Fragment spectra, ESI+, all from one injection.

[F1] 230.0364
strong (>30%): 167.0731 230.0368 [precursor]
medium (5-30%): 139.0543 [C11H7+ (loss of C2H2ClNO)] 140.0498 [C10H6N+ (loss of C3H3ClO)] 166.0655 [C12H8N+ (loss of CHClO)] 195.0678
weak (<5%): 115.0559 141.0524 164.0504 168.0764 176.0503 177.0574 194.0612 [C13H8NO+ (loss of HCl)] 196.0726 202.0405 [C12H9ClN+ (loss of CO)] 212.0259
-> Ion formula C13H9ClNO+; adduct and structure open. Estimated probability 1.00. Elutes at 7.1 min. CE 15.

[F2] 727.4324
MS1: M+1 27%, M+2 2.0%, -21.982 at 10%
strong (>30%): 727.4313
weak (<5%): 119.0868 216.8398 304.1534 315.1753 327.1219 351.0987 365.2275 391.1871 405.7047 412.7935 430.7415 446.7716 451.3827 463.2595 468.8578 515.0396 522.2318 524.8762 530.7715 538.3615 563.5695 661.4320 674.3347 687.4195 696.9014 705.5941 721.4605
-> Unassigned. Elutes at 8.8 min. CE 15.

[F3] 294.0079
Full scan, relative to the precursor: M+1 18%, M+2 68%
strong (>30%): 167.0728 178.0646 [C13H8N+] 213.0340 224.0702 [C14H10NO2+ (loss of Cl2)] 230.0368 [C13H9ClNO+ (loss of CHClO)] 231.0408 232.0334 241.0277
medium (5-30%): 132.0444 [C8H6NO+] 139.0548 [C11H7+] 140.0509 [C10H6N+] 151.0550 [C12H7+] 166.0654 [C12H8N+] 168.0774 177.0580 179.0729 195.0673 196.0744 [C13H10NO+ (loss of CCl2O)] 202.0425 [C12H9ClN+ (loss of C2HClO2)] 212.0260 [C13H7ClN+ (loss of CH3ClO2)] 214.0378 225.0720 242.0317 243.0261 248.0029 [C13H8Cl2N+ (loss of CH2O2)] 275.9964 [C14H8Cl2NO+ (loss of H2O)] 277.9952 294.0077 [precursor]
-> C14H10Cl2NO2+; most likely C14H9Cl2NO2 as [M+H]+. No structure assigned. Estimated probability 0.97. Elutes at 6.4 min. CE 15.

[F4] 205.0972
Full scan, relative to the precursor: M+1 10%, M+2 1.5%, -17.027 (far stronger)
strong (>30%): 101.0387 [C8H5+] 115.0557 [C9H7+ (loss of C2H6N2O2)] 118.0638 [C8H8N+ (loss of C3H5NO2)] 134.0617 143.0744 146.0590 [C9H8NO+ (loss of C2H5NO)]
medium (5-30%): 119.0846 [C9H11+ (loss of C2H2N2O2)] 121.0232 121.0301 123.0109 123.1007 130.0661 [C9H8N+ (loss of C2H5NO2)] 132.0444 [C8H6NO+ (loss of C3H7NO)] 132.0803 [C9H10N+ (loss of C2H3NO2)] 133.0289 [C8H5O2+ (loss of C3H8N2)] 134.0370 134.0986 142.9083 148.0754 [C9H10NO+ (loss of C2H3NO)] 148.0841 149.0260 158.0759 160.0391 [C9H6NO2+ (loss of C2H7N)] 161.0704 [C9H9N2O+ (loss of C2H4O)] 165.9564 178.0320 188.0680 189.0566
-> Ion formula probably C11H13N2O2+. Estimated probability 0.87. Elutes at 2.0 min. CE 15.
Possible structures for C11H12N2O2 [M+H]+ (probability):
  Tryptophan, NC(Cc1c[nH]c2ccccc12)C(=O)O: 0.25
  not listed: 0.75

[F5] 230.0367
strong (>30%): 167.0732 230.0367 [precursor]
medium (5-30%): 139.0548 [C11H7+ (loss of C2H2ClNO)] 140.0494 [C10H6N+ (loss of C3H3ClO)] 166.0646 [C12H8N+ (loss of CHClO)] 194.0594 [C13H8NO+ (loss of HCl)] 195.0680
weak (<5%): 107.0871 113.0398 115.0523 115.0570 140.0535 140.0615 141.0555 142.0817 167.0462 168.0724 168.0771 176.0520 177.0585 190.0711 193.0528 196.0724 201.0335 202.0334 202.0432 [C12H9ClN+ (loss of CO)] 203.0420 217.0408
-> C13H9ClNO+; most likely C13H8ClNO as [M+H]+. No structure assigned. Estimated probability 0.90. Elutes at 6.6 min. CE 15.

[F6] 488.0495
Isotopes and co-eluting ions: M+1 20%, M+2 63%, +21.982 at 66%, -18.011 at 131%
strong (>30%): 230.0368 231.0442 294.0080 [C14H10Cl2NO2+]
medium (5-30%): 224.0703 232.0344 232.0481 233.0415 [C6H14ClO7+] 259.0387 266.0133 [C13H10Cl2NO+] 268.0105 [C10H6NO8+] 295.0105 296.0050
weak (<5%): 141.0186 196.0750 234.0445 297.0077 315.1568 452.2559
-> C20H20Cl2NO9+; most likely C20H19Cl2NO9 as [M+H]+. No structure assigned. Likely class: Organooxygen compounds. Estimated probability 0.97. Elutes at 6.6 min. CE 15.

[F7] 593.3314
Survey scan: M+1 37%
strong (>30%): 345.1803 470.2638 [C26H36N3O5+]
medium (5-30%): 166.0866 [C9H12NO2+] 180.1019 [C10H14NO2+] 285.1596 [C17H21N2O2+] 344.1716 346.1836 471.2673
weak (<5%): 124.0761 152.0706 178.0862 303.1694 343.1645 389.0866 419.1332 593.3303 [precursor]
-> C33H45N4O6+; most likely C33H44N4O6 as [M+H]+. No structure assigned. Estimated probability 0.97. Elutes at 6.2 min. CE 15.
Possible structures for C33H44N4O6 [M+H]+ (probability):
  Urobilinogen, CCC1=C(C)C(Cc2[nH]c(Cc3[nH]c(CC4NC(=O)C(C)=C4CC)c(C)c3CCC(=O)O)c(CCC(=O)O)c2C)NC1=O: 0.49
  CCC1=C(C)C(Cc2[nH]c(Cc3[nH]c(CC4NC(=O)C(CC)=C4C)c(C)c3CCC(=O)O)c(CCC(=O)O)c2C)NC1=O: 0.03
  CCC=C(C)C(Cc1[nH]c(C=C2N=C(CC3NC(=O)C(C)=C3CC)C(C)=C2CCC(=O)O)c(CCC(=O)O)c1C)NC=O: 0.03
  not listed: 0.45

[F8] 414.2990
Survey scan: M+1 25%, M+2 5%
strong (>30%): 105.0687 [C8H9+] 107.0860 [C8H11+] 121.1024 [C9H13+] 133.1020 [C10H13+] 145.1013 [C11H13+] 147.1168 [C11H15+] 149.1325 [C11H17+] 159.1169 [C12H15+] 187.1486 [C14H19+] 321.2573 [C24H33+ (loss of C2H7NO3)] 322.2572 339.2683 [C24H35O+ (loss of C2H5NO2)] 414.3003 [precursor]
medium (5-30%): 117.0694 [C9H9+] 119.0847 [C9H11+] 135.1164 [C10H15+] 144.0917 157.1011 [C12H13+] 171.1175 [C13H15+] 173.1319 [C13H17+] 177.1284 [C12H17O+] 189.1652 [C14H21+] 199.1474 [C15H19+] 211.1495 [C16H19+] 213.1652 [C16H21+] 215.1825 227.1813 [C17H23+] 239.1808 [C18H23+]
-> glycodeoxycholic acid, CC(CCC(=O)NCC(=O)O)C1CCC2C3CCC4CC(O)CCC4(C)C3CC(O)C12C or a close isomer (C26H43NO5, [M+H-2H2O]+). Estimated probability 0.91. Elutes at 7.0 min. CE 15.
Possible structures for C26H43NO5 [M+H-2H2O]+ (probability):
  glycodeoxycholic acid, CC(CCC(=O)NCC(=O)O)C1CCC2C3CCC4CC(O)CCC4(C)C3CC(O)C12C: 0.49
  not listed: 0.51

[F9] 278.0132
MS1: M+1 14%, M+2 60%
strong (>30%): 214.0418 [C13H9ClN+ (loss of CHClO)]
medium (5-30%): 151.0543 [C12H7+] 171.9717 [C7H4Cl2N+] 173.9685 178.0646 [C13H8N+ (loss of CH2Cl2O)] 179.0733 180.0809 [C13H10N+ (loss of CCl2O)] 208.0758 [C14H10NO+ (loss of Cl2)] 215.0470 216.0389 217.0443 278.0136 [precursor]
weak (<5%): 132.0447 135.9938 177.0581 181.0848 207.0663 209.0794 243.0445 250.0181 252.0155
-> Ion formula C14H10Cl2NO+; adduct and structure open. Estimated probability 0.98. Elutes at 7.1 min. CE 15.

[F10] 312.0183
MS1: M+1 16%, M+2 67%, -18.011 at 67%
strong (>30%): 230.0366 [C13H9ClNO+ (loss of CH3ClO2)] 231.0430
medium (5-30%): 167.0727 195.0676 232.0339 233.0396
weak (<5%): 166.0649 [C12H8N+] 194.0598 196.0740 202.0418 [C12H9ClN+]
-> Tentative: 5-Hydroxy Diclofenac (C14H11Cl2NO3, [M+H]+), O=C(O)Cc1cc(O)ccc1Nc1c(Cl)cccc1Cl, or a close isomer. Could also be 4`-Hydroxy Diclofenac (O=C(O)Cc1ccccc1Nc1c(Cl)cc(O)cc1Cl). Elutes at 7.2 min. CE 15.

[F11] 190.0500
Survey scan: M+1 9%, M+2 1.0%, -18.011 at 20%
strong (>30%): 116.0507 [C8H6N+ (loss of C2H2O3)] 133.0274 [C8H5O2+ (loss of C2H3NO)] 144.0452 [C9H6NO+ (loss of CH2O2)] 150.0310 162.0557 [C9H8NO2+ (loss of CO)]
medium (5-30%): 103.0555 [C8H7+ (loss of C2HNO3)] 107.0494 [C7H7O+ (loss of C3HNO2)] 111.0696 115.0550 [C9H7+ (loss of CHNO3)] 116.0770 117.0531 118.0538 120.0825 122.0069 133.0756 138.0514 143.0731 145.0448 146.0605 [C9H8NO+ (loss of CO2)] 149.0711 152.0671 152.0721 160.0790 160.0869 164.0711 172.9904 173.9996 178.0246
-> Ion formula C10H8NO3+; adduct and structure open. Estimated probability 0.99. Elutes at 2.1 min. CE 15.
Possible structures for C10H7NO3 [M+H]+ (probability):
  3-Indoleglyoxylic acid, O=C(O)C(=O)c1c[nH]c2ccccc12: 0.20
  8-hydroxy-2-quinolinecarboxylic acid, O=C(O)c1ccc2cccc(O)c2n1: 0.06
  Kynurenic acid, O=C(O)c1cc(=O)c2ccccc2[nH]1: 0.03
  not listed: 0.71

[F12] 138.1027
strong (>30%): 108.0816 121.0769 [C7H9N2+ (loss of NH3)] 138.1042 [precursor]
-> Ion formula C7H12N3+; adduct and structure open. Estimated probability 0.96. Elutes at 12.4 min. CE 15.

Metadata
Mass spectrometer: Waters SYNAPT G2-S
